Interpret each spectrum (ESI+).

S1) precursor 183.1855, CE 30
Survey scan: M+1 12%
[183.1855 (100%) C11H23N2+ (precursor), 181.1695 (2%), 125.1074 (4%) C7H13N2+, 125.0001 (2%), 124.1123 (6%) C8H14N+, 113.1076 (3%) C6H13N2+, 100.1125 (20%) C6H14N+, 98.0968 (4%) C6H12N+, 86.0970 (19%) C5H12N+, 84.0814 (5%) C5H10N+, 83.0862 (1%) C6H11+, 71.0863 (19%) C5H11+, 69.0706 (3%) C5H9+, 57.0708 (2%) C4H9+]
Result: The ion is C11H23N2+. Eluted at 635 s.

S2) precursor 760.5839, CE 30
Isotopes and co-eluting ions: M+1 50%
[185.0770 (6%), 184.0733 (100%) C5H15NO4P+, 125.0000 (3%), 86.0970 (8%) C5H12N+]
Result: Fragments are those of a phosphatidylcholine. Mass fits PC 34:1, C42H82NO8P, as [M+H]+. Eluted at 633 s.

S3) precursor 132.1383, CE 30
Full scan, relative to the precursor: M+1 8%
[132.1383 (100%) C7H18NO+ (precursor), 130.1591 (15%), 115.1361 (5%), 114.1280 (4%) C7H16N+, 100.1125 (6%) C6H14N+, 93.0374 (3%), 91.0952 (2%), 90.0919 (50%) C4H12NO+, 88.1127 (10%) C5H14N+, 87.1003 (3%), 86.0970 (52%) C5H12N+, 73.0655 (3%) C4H9O+, 72.0815 (32%) C4H10N+, 58.0660 (6%) C3H8N+]
Result: The ion is C7H18NO+. Eluted at 636 s.

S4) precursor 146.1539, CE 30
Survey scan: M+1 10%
[146.1539 (100%) C8H20NO+ (precursor), 104.1074 (66%) C5H14NO+, 103.1316 (6%), 102.1281 (38%) C6H16N+, 102.0918 (18%) C5H12NO+, 100.1126 (23%) C6H14N+, 88.1127 (19%) C5H14N+, 88.0762 (8%) C4H10NO+, 87.0811 (15%) C5H11O+, 86.0971 (64%) C5H12N+, 62.0609 (7%) C2H8NO+, 61.0292 (4%), 60.0817 (7%) C3H10N+, 58.0661 (29%) C3H8N+]
Result: The ion is C8H20NO+. Class: Organonitrogen compounds. Eluted at 628 s.

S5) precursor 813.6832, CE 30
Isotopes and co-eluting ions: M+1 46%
[185.0767 (5%), 184.0732 (100%) C5H15NO4P+, 124.9999 (4%), 86.0970 (9%) C5H12N+]
Result: Level 3: SM 42:2;O2 | C47H93N2O6P | [M+H]+. Eluted at 630 s.

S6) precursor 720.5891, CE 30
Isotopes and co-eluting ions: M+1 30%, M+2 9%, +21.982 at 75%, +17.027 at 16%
[185.0767 (5%), 184.0733 (100%) C5H15NO4P+, 92.0768 (4%), 89.0602 (4%), 86.0971 (5%) C5H12N+, 59.0612 (12%)]
Result: Level 3: PC O-32:0 | C40H82NO7P | [M+H]+. Eluted at 630 s.

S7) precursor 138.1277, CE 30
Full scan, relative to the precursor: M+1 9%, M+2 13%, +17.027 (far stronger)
[138.1277 (17%) C9H16N+ (precursor), 136.1122 (4%), 136.0618 (7%), 124.1122 (4%), 93.0375 (10%), 86.0970 (4%), 84.0814 (23%) C5H10N+, 82.0658 (4%), 72.0815 (37%) C4H10N+, 70.0659 (10%) C4H8N+, 58.0660 (100%) C3H8N+, 57.0708 (7%) C4H9+, 56.0504 (17%) C3H6N+, 55.0552 (4%)]
Result: The ion is C9H16N+. Eluted at 634 s.

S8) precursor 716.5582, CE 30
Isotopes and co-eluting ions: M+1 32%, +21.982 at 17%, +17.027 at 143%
[577.5120 (4%), 369.3510 (6%), 339.2893 (8%), 325.2750 (4%), 184.0733 (100%) C5H15NO4P+, 121.1013 (4%) C9H13+, 109.1015 (6%) C8H13+, 95.0861 (7%) C7H11+, 92.0788 (6%), 86.0971 (6%) C5H12N+, 83.0863 (5%) C6H11+, 71.0863 (5%) C5H11+, 69.0708 (4%), 57.0708 (4%) C4H9+]
Result: Level 3: PC O-32:2 | C40H78NO7P | [M+H]+. Eluted at 630 s.

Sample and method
Sample origin: Homo sapiens
Acquired on: Thermo Q Exactive Orbitrap
Genotype: IFITM3 overexpression
Material: cultured cells
Strain: THP1
Sample: chromatography: Reversed phase; ACQUITY UPLC HSS T3 (150 x 2.1mm,1.8um); group: THP1 Oe-IFITM3
Study: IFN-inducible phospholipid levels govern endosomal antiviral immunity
